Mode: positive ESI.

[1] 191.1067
191.107 100 <precursor>
163.112 55 <C11H15O+ (CO lost)>
145.101 42 <C11H13+ (CH2O2 lost)>
131.086 41 <C10H11+ (C2H4O2 lost)>
91.054 31 <C7H7+>
173.096 25 <C12H13O+ (H2O lost)>
121.101 25 <C9H13+ (C3H2O2 lost)>
107.086 23 <C8H11+ (C4H4O2 lost)>
173.133 18
117.070 18 <C9H9+ (C3H6O2 lost)>
107.049 17 <C7H7O+ (C5H8O lost)>
93.070 17 <C7H9+ (C5H6O2 lost)>
109.101 17 <C8H13+ (C4H2O2 lost)>
67.055 17 <C5H7+>
79.054 17 <C6H7+>
105.070 16 <C8H9+ (C4H6O2 lost)>
71.049 15 <C4H7O+>
123.081 14 <C8H11O+ (C4H4O lost)>
133.101 13 <C10H13+ (C2H2O2 lost)>
135.081 13 <C9H11O+ (C3H4O lost)>
135.117 13 <C10H15+ (C2O2 lost)>
119.086 12 <C9H11+ (C3H4O2 lost)>
147.081 12 <C10H11O+ (C2H4O lost)>
95.049 10 <C6H7O+ (C6H8O lost)>
121.065 10 <C8H9O+ (C4H6O lost)>
81.070 9 <C6H9+>
147.117 9 <C11H15+ (CO2 lost)>
149.097 8 <C10H13O+ (C2H2O lost)>
What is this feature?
Composition C12H15O2+; not identified further. Confidence 1.00. RT = 2.7 min

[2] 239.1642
195.138 100 <C12H19O2+ (C2H4O lost)>
95.049 57 <C6H7O+>
123.081 19 <C8H11O+>
69.070 17 <C5H9+>
81.070 15 <C6H9+>
221.154 15 <C14H21O2+ (H2O lost)>
95.086 13 <C7H11+>
119.086 13 <C9H11+>
83.086 13 <C6H11+>
121.065 13 <C8H9O+>
107.086 12 <C8H11+>
97.065 11 <C6H9O+>
67.055 11 <C5H7+>
93.070 10 <C7H9+>
79.054 10 <C6H7+>
105.070 10 <C8H9+>
161.096 10 <C11H13O+ (C3H10O2 lost)>
125.096 9 <C8H13O+>
71.086 9 <C5H11+>
55.055 9 <C4H7+>
163.075 9
83.049 8 <C5H7O+>
91.054 8 <C7H7+>
133.101 8 <C10H13+>
99.080 7 <C6H11O+>
239.164 7 <precursor>
203.143 7 <C14H19O+ (2 H2O lost)>
221.118 7
Annotation?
Composition C14H23O3+; not identified further. Confidence 1.00. RT = 2.7 min

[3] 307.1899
307.190 100 <precursor>
143.070 56 <C7H11O3+>
271.169 55 <C18H23O2+ (2 H2O lost)>
289.179 48 <C18H25O3+ (H2O lost)>
147.117 45 <C11H15+>
69.070 43 <C5H9+>
149.096 37 <C10H13O+>
145.101 37 <C11H13+>
79.054 31 <C6H7+>
119.086 30 <C9H11+>
125.060 30 <C7H9O2+>
131.086 29 <C10H11+>
163.112 29 <C11H15O+>
199.148 28 <C15H19+>
167.107 27 <C10H15O2+>
105.070 27 <C8H9+>
133.101 27 <C10H13+>
173.096 26 <C12H13O+>
81.070 24 <C6H9+>
225.164 23 <C17H21+ (CH6O4 lost)>
93.070 23 <C7H9+>
97.065 22 <C6H9O+>
91.054 21 <C7H7+>
169.101 20
157.101 20 <C12H13+>
67.055 20 <C5H7+>
95.086 20 <C7H11+>
243.174 19 <C17H23O+ (CH2O2 + H2O lost)>
Identity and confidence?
Composition C18H27O4+; not identified further. Confidence 0.98. RT = 2.7 min

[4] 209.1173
109.065 100 <C7H9O+>
145.101 50 <C11H13+ (CH2O2 + H2O lost)>
135.081 45 <C9H11O+ (C3H6O2 lost)>
163.112 39 <C11H15O+ (CH2O2 lost)>
93.070 38 <C7H9+>
91.054 36 <C7H7+>
191.143 34
79.054 34 <C6H7+>
131.086 31 <C10H11+ (C2H6O3 lost)>
209.117 30 <precursor>
67.055 28 <C5H7+>
107.086 28 <C8H11+>
191.107 23 <C12H15O2+ (H2O lost)>
149.096 22 <C10H13O+ (C2H4O2 lost)>
95.049 21 <C6H7O+>
119.086 21 <C9H11+ (C3H6O3 lost)>
81.070 21 <C6H9+>
121.101 21 <C9H13+ (C3H4O3 lost)>
117.070 21 <C9H9+ (C3H8O3 lost)>
135.117 21 <C10H15+ (C2H2O3 lost)>
109.101 20 <C8H13+>
105.070 17 <C8H9+>
95.086 16 <C7H11+>
173.133 14
81.034 14 <C5H5O+>
107.049 13 <C7H7O+>
121.065 13 <C8H9O+ (C4H8O2 lost)>
173.096 13 <C12H13O+ (2 H2O lost)>
Annotation?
Composition C12H17O3+; not identified further. Confidence 1.00. RT = 2.7 min

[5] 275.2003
275.201 100 <precursor>
133.101 31 <C10H13+>
147.117 27 <C11H15+>
119.086 27 <C9H11+>
105.070 27 <C8H9+>
91.054 16 <C7H7+>
67.055 13 <C5H7+>
79.054 13 <C6H7+>
107.049 12 <C7H7O+>
161.133 11 <C12H17+>
135.044 11 <C8H7O2+>
81.070 10 <C6H9+>
145.101 10 <C11H13+>
95.086 9 <C7H11+>
159.117 9 <C12H15+>
93.070 8 <C7H9+>
131.086 8 <C10H11+>
107.086 8 <C8H11+>
257.190 6 <C18H25O+ (H2O lost)>
69.070 6 <C5H9+>
117.070 6 <C9H9+>
215.107 5
109.065 5 <C7H9O+>
121.101 5 <C9H13+>
55.055 5 <C4H7+>
169.101 5
83.086 4 <C6H11+>
161.096 4 <C11H13O+>
What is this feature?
Composition C18H27O2+; not identified further. Class: Fatty Acyls. Confidence 1.00. RT = 2.8 min

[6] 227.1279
163.112 100 <C11H15O+ (CH2O2 + H2O lost)>
227.128 89 <precursor>
135.117 64 <C10H15+ (C2H4O4 lost)>
95.086 34 <C7H11+>
145.101 33 <C11H13+ (CH6O4 lost)>
93.070 22 <C7H9+>
107.086 22 <C8H11+>
121.101 19 <C9H13+>
181.122 19 <C11H17O2+ (CH2O2 lost)>
81.070 15 <C6H9+>
79.054 14 <C6H7+>
119.086 10 <C9H11+>
83.086 10 <C6H11+>
167.107 9 <C10H15O2+ (C2H4O2 lost)>
67.055 9 <C5H7+>
107.049 9 <C7H7O+>
117.070 6 <C9H9+>
209.117 6 <C12H17O3+ (H2O lost)>
121.065 5 <C8H9O+>
69.070 5 <C5H9+>
164.115 5
55.055 5 <C4H7+>
95.049 5 <C6H7O+>
125.060 5 <C7H9O2+>
99.044 5 <C5H7O2+>
97.065 4 <C6H9O+>
71.049 4 <C4H7O+>
105.070 4 <C8H9+>
Identity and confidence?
Likely formula C12H18O4 ([M+H]+, ion C12H19O4+). Confidence 0.92. RT = 2.8 min

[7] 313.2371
81.070 100 <C6H9+>
67.055 65 <C5H7+>
121.101 61 <C9H13+>
93.070 61 <C7H9+>
95.086 59 <C7H11+>
277.216 57 <C18H29O2+ (2 H2O lost)>
123.117 56 <C9H15+>
107.086 53 <C8H11+>
109.101 52 <C8H13+>
135.117 44 <C10H15+>
149.133 36 <C11H17+>
79.054 29 <C6H7+>
119.086 27 <C9H11+>
133.101 26 <C10H13+>
149.096 23 <C10H13O+>
147.117 22 <C11H15+>
69.070 20 <C5H9+>
105.070 20 <C8H9+>
135.081 20 <C9H11O+>
163.148 19 <C12H19+>
91.054 18 <C7H7+>
99.044 18
145.101 18 <C11H13+>
131.086 17 <C10H11+>
83.086 17 <C6H11+>
276.204 16
97.065 15 <C6H9O+>
163.112 14 <C11H15O+>
Identity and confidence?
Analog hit: FA 18:2;O3 | [M+H-H2O]+ | delta +2.0157 | +H2. That gives C18H33O4+. Suggests two more hydrogens (a reduced form). The link is tentative. RT = 2.8 min

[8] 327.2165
291.195 100 <C18H27O3+ (2 H2O lost)>
83.086 49 <C6H11+>
145.101 49 <C11H13+>
119.086 44 <C9H11+>
273.185 41 <C18H25O2+ (3 H2O lost)>
91.054 37 <C7H7+>
93.070 35 <C7H9+>
67.055 34 <C5H7+>
105.070 34 <C8H9+>
133.101 33 <C10H13+>
95.086 33 <C7H11+>
81.070 33 <C6H9+>
55.055 31 <C4H7+>
131.086 29 <C10H11+>
107.086 29 <C8H11+>
69.070 28 <C5H9+>
79.054 27 <C6H7+>
125.096 26 <C8H13O+>
161.096 25 <C11H13O+>
121.101 25 <C9H13+>
309.206 24 <C18H29O4+ (H2O lost)>
123.081 22 <C8H11O+>
163.112 22 <C11H15O+>
147.117 21 <C11H15+>
157.101 20
147.081 20 <C10H11O+>
117.070 18 <C9H9+>
97.065 17 <C6H9O+>
Which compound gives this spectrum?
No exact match. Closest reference: FA 18:2;O3 ([M+H-H2O]+ 311.2217), shifted by +15.9949 (+O). That gives C18H31O5+. Suggests an extra oxygen (hydroxylated or oxidized form). The link is tentative. RT = 2.8 min

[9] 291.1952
291.195 100 <precursor>
273.185 52 <C18H25O2+ (H2O lost)>
83.086 34 <C6H11+>
119.086 33 <C9H11+>
105.070 27 <C8H9+>
145.101 27 <C11H13+>
55.055 26 <C4H7+>
91.054 25 <C7H7+>
131.086 25 <C10H11+>
81.070 25 <C6H9+>
67.055 24 <C5H7+>
93.070 23 <C7H9+>
79.054 21 <C6H7+>
107.086 20 <C8H11+>
135.117 18 <C10H15+>
147.081 18 <C10H11O+>
133.101 17 <C10H13+>
147.117 17 <C11H15+>
161.096 17 <C11H13O+>
69.070 16 <C5H9+>
163.112 15 <C11H15O+>
95.086 15 <C7H11+>
117.070 15 <C9H9+>
157.101 15 <C12H13+>
135.081 14 <C9H11O+>
149.096 13 <C10H13O+>
143.086 13 <C11H11+>
175.112 13 <C12H15O+>
Which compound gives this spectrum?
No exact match. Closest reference: FA 18:3;O2 ([M+H-H2O]+ 293.2111), shifted by -2.0157 (-H2). That gives C18H27O3+. Treat the relationship as a lead only. Co-elutes with scan 8, which gives this ion as a fragment: possibly formed in the source. RT = 2.8 min

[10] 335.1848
99.081 100 <C6H11O+>
81.070 84 <C6H9+>
79.054 45 <C6H7+>
135.044 37 <C8H7O2+>
335.184 37 <precursor>
107.049 31 <C7H7O+>
109.065 30 <C7H9O+>
57.034 28 <C3H5O+>
229.050 27
143.086 26 <C11H11+>
157.101 24 <C12H13+>
105.070 23 <C8H9+>
149.096 21 <C10H13O+>
67.055 21 <C5H7+>
119.086 21 <C9H11+>
95.049 20 <C6H7O+>
131.086 20 <C10H11+>
145.101 20 <C11H13+>
317.211 19
69.070 19 <C5H9+>
93.070 18 <C7H9+>
107.086 18 <C8H11+>
177.091 18 <C11H13O2+>
133.101 18 <C10H13+>
299.200 18
91.054 17 <C7H7+>
185.096 17 <C13H13O+>
135.080 17 <C9H11O+>
Annotation?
Composition C19H27O5+; not identified further. Confidence 0.99. RT = 2.8 min

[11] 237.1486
237.148 100 <precursor>
81.070 69 <C6H9+>
99.081 52
95.086 51 <C7H11+>
159.117 39 <C12H15+ (C2H6O3 lost)>
219.138 37 <C14H19O2+ (H2O lost)>
131.086 28 <C10H11+>
109.065 27 <C7H9O+>
177.128 27 <C12H17O+ (C2H4O2 lost)>
67.055 27
93.070 27 <C7H9+>
109.101 26 <C8H13+>
173.133 25 <C13H17+ (CH2O2 + H2O lost)>
95.049 24 <C6H7O+>
135.080 23 <C9H11O+>
191.143 22 <C13H19O+ (CH2O2 lost)>
161.096 20
79.054 19 <C6H7+>
81.034 19 <C5H5O+>
107.086 19 <C8H11+>
145.101 18 <C11H13+ (C3H8O3 lost)>
119.086 18 <C9H11+>
117.070 16 <C9H9+>
105.070 16 <C8H9+>
201.128 15 <C14H17O+ (2 H2O lost)>
135.117 15 <C10H15+>
121.065 15 <C8H9O+>
121.101 15 <C9H13+>
What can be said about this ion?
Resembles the [M+H]+ spectrum of 8-[3-oxo-2-[(E)-pent-2-enyl]cyclopenten-1-yl]octanoic acid (CCC=CCC1=C(CCCCCCCC(=O)O)CCC1=O, m/z 293.2111); the precursor differs by -C4H8. That gives C14H20O3 ([M+H]+). Treat the relationship as a lead only. RT = 2.8 min

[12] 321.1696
321.169 100 <precursor>
83.049 65 <C5H7O+>
57.034 65 <C3H5O+>
303.160 64 <C18H23O4+ (H2O lost)>
109.065 57 <C7H9O+>
145.101 57 <C11H13+>
67.055 53 <C5H7+>
79.054 53 <C6H7+>
93.070 50 <C7H9+>
229.123 49 <C15H17O2+ (C3H8O3 lost)>
107.049 46 <C7H7O+>
285.149 46 <C18H21O3+ (2 H2O lost)>
81.070 46 <C6H9+>
91.054 45 <C7H7+>
105.070 44 <C8H9+>
95.049 44 <C6H7O+>
125.060 44 <C7H9O2+>
97.065 44 <C6H9O+>
119.086 43 <C9H11+>
131.086 41 <C10H11+>
95.086 39 <C7H11+>
147.081 38 <C10H11O+>
121.065 38 <C8H9O+>
117.070 37 <C9H9+>
135.081 37 <C9H11O+>
211.148 34 <C16H19+>
159.081 34 <C11H11O+>
173.096 33 <C12H13O+>
Which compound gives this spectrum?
Composition C18H25O5+; not identified further. Confidence 0.97. RT = 2.8 min

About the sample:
Source given for the study: environmental samples
MS platform: Q Exactive
Preparation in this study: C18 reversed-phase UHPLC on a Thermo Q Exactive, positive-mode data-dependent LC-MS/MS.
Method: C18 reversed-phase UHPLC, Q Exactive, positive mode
Dataset: EMP 500 Metabolomics
Tags: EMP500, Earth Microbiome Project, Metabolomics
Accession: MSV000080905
